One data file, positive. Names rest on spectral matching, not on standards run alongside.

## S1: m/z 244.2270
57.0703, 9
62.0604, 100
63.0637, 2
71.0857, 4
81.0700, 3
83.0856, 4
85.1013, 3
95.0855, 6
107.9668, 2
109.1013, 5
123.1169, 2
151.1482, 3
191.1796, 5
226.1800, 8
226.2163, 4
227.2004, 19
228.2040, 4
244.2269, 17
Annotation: [M+H]+ of N-lauroylethanolamine (C14H29NO2); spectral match. CCCCCCCCCCCC(=O)NCCO In shorthand, NAE 12:0. Branching and double-bond position are not determined by this spectrum. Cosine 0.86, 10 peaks. RT = 293 s.
Peak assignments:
  57.0703 = C4H9+
  62.0604 = C2H8NO+
  71.0857 = C5H11+
  81.0700 = C6H9+
  95.0855 = C7H11+
  109.1013 = C8H13+
  226.2163 = C14H28NO+ (loss of H2O)
  227.2004 = C14H27O2+ (loss of NH3)
  244.2269 = precursor

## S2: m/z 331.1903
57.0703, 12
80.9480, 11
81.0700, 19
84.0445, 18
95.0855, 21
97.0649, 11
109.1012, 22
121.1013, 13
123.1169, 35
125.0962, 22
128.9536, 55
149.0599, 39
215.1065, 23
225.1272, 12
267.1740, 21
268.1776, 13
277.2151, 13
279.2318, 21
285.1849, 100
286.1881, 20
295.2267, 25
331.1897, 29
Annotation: Ion formula C20H27O4+; adduct and structure open. RT = 307 s.
Peak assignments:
  57.0703 = C4H9+
  81.0700 = C6H9+
  95.0855 = C7H11+
  97.0649 = C6H9O+
  109.1012 = C8H13+
  121.1013 = C9H13+
  123.1169 = C9H15+
  125.0962 = C8H13O+
  149.0599 = C9H9O2+
  215.1065 = C14H15O2+
  225.1272 = C16H17O+
  267.1740 = C19H23O+ (loss of CH2O2 + H2O)
  285.1849 = C19H25O2+ (loss of CH2O2)
  331.1897 = precursor
Chance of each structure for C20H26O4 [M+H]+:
  Carnosol, CC(C)c1cc2c(c(O)c1O)C13CCCC(C)(C)C1CC2OC3=O: 0.22
  none of these: 0.78

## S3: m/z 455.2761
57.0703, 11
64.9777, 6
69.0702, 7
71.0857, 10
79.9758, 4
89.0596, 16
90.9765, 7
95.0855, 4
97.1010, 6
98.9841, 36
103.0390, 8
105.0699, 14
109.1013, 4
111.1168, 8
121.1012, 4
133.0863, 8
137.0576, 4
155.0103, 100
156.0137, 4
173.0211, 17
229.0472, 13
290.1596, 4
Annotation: C21H44O8P+; most likely C21H43O8P as [M+H]+. No structure assigned. RT = 328 s.
Peak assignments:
  57.0703 = C4H9+
  69.0702 = C5H9+
  71.0857 = C5H11+
  89.0596 = C4H9O2+
  95.0855 = C7H11+
  97.1010 = C7H13+
  98.9841 = H4O4P+
  103.0390 = C4H7O3+
  105.0699 = C8H9+
  111.1168 = C8H15+
  121.1012 = C9H13+
  133.0863 = C6H13O3+
  155.0103 = C3H8O5P+
  173.0211 = C3H10O6P+
  229.0472 = C6H14O7P+

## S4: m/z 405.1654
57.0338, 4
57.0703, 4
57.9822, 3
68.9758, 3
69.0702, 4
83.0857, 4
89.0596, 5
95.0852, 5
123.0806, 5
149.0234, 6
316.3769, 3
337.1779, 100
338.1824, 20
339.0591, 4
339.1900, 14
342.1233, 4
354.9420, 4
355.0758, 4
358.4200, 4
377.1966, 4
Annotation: Not annotated. RT = 337 s

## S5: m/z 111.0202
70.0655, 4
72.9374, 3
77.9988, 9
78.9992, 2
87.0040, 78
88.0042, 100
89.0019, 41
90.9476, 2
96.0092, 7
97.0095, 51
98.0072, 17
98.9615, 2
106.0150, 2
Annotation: Unknown. RT = 361 s

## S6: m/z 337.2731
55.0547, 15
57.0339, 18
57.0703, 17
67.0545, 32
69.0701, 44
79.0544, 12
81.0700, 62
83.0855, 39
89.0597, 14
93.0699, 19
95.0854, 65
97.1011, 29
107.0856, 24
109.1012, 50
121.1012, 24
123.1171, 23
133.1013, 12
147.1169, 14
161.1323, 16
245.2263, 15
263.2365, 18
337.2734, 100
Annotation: Ion formula C21H37O3+; adduct and structure open. RT = 378 s.
Peak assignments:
  55.0547 = C4H7+
  57.0339 = C3H5O+
  57.0703 = C4H9+
  67.0545 = C5H7+
  69.0701 = C5H9+
  79.0544 = C6H7+
  81.0700 = C6H9+
  83.0855 = C6H11+
  93.0699 = C7H9+
  95.0854 = C7H11+
  97.1011 = C7H13+
  107.0856 = C8H11+
  109.1012 = C8H13+
  121.1012 = C9H13+
  123.1171 = C9H15+
  133.1013 = C10H13+
  147.1169 = C11H15+
  161.1323 = C12H17+
  245.2263 = C18H29+ (loss of C3H8O3)
  263.2365 = C18H31O+ (loss of C3H6O2)
  337.2734 = precursor

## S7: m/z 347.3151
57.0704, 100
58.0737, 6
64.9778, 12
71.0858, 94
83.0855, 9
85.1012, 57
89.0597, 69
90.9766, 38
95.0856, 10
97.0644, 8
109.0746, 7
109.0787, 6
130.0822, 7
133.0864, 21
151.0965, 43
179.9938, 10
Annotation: Ion formula C20H43O4+; adduct and structure open. RT = 378 s.
Peak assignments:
  57.0704 = C4H9+
  71.0858 = C5H11+
  83.0855 = C6H11+
  85.1012 = C6H13+
  95.0856 = C7H11+
  97.0644 = C6H9O+
  151.0965 = C6H15O4+

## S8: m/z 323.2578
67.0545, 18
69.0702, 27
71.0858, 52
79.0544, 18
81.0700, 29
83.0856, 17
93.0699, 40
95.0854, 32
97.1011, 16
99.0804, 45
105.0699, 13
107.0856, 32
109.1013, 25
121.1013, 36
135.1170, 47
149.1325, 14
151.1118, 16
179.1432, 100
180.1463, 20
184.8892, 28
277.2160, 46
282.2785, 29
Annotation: C20H35O3+; most likely C20H34O3 as [M+H]+. No structure assigned. RT = 395 s.
Peak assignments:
  67.0545 = C5H7+
  69.0702 = C5H9+
  71.0858 = C5H11+
  79.0544 = C6H7+
  81.0700 = C6H9+
  83.0856 = C6H11+
  93.0699 = C7H9+
  95.0854 = C7H11+
  97.1011 = C7H13+
  99.0804 = C6H11O+
  105.0699 = C8H9+
  107.0856 = C8H11+
  109.1013 = C8H13+
  121.1013 = C9H13+
  135.1170 = C10H15+
  149.1325 = C11H17+
  151.1118 = C10H15O+
  179.1432 = C12H19O+
  277.2160 = C18H29O2+ (loss of C2H6O)

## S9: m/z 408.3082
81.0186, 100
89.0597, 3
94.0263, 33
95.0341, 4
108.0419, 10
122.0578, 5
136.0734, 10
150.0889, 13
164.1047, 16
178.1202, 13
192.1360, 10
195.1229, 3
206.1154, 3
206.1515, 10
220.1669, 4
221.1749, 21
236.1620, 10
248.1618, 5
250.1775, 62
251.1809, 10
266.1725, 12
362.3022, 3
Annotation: Not annotated. RT = 421 s

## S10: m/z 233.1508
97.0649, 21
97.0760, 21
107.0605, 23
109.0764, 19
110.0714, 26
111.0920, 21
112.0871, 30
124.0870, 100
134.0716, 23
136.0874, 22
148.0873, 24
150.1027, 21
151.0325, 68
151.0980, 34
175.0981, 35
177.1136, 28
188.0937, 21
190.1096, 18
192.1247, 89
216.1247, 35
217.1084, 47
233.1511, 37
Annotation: Ion formula C11H17N6+; adduct and structure open. This ion alone may not settle the call. RT = 437 s.
Peak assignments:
  97.0760 = C5H9N2+
  107.0605 = C6H7N2+
  109.0764 = C6H9N2+
  110.0714 = C5H8N3+
  111.0920 = C6H11N2+
  112.0871 = C5H10N3+
  124.0870 = C6H10N3+
  134.0716 = C7H8N3+ (loss of C4H9N3)
  136.0874 = C7H10N3+ (loss of C4H7N3)
  148.0873 = C8H10N3+ (loss of C3H7N3)
  150.1027 = C8H12N3+ (loss of C3H5N3)
  151.0980 = C7H11N4+ (loss of C4H6N2)
  175.0981 = C9H11N4+ (loss of C2H6N2)
  188.0937 = C9H10N5+ (loss of C2H7N)
  190.1096 = C9H12N5+ (loss of C2H5N)
  192.1247 = C9H14N5+ (loss of C2H3N)
  216.1247 = C11H14N5+ (loss of NH3)
  233.1511 = precursor

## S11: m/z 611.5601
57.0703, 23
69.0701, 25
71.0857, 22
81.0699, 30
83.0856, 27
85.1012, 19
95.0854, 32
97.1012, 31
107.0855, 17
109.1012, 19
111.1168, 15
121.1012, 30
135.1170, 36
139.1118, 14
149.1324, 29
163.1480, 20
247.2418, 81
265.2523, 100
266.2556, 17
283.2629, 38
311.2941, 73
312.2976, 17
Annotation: Best ion formula, uncertain: C38H75O5+. RT = 447 s.
Peak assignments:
  57.0703 = C4H9+
  69.0701 = C5H9+
  71.0857 = C5H11+
  81.0699 = C6H9+
  83.0856 = C6H11+
  85.1012 = C6H13+
  95.0854 = C7H11+
  97.1012 = C7H13+
  107.0855 = C8H11+
  109.1012 = C8H13+
  111.1168 = C8H15+
  121.1012 = C9H13+
  135.1170 = C10H15+
  139.1118 = C9H15O+
  149.1324 = C11H17+
  163.1480 = C12H19+
  247.2418 = C18H31+
  265.2523 = C18H33O+
  283.2629 = C18H35O2+
  311.2941 = C20H39O2+

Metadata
Organism or sample type: Homo sapiens
Mass spectrometer: Q Exactive
Preparation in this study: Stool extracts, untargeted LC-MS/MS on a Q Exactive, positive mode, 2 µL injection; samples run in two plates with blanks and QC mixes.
Clinical group: schizophrenia
Method: positive mode, Q Exactive
Material: stool
Dataset: Schizophrenia and aging study
Tags: Metabolomics, Stool, LC/MS
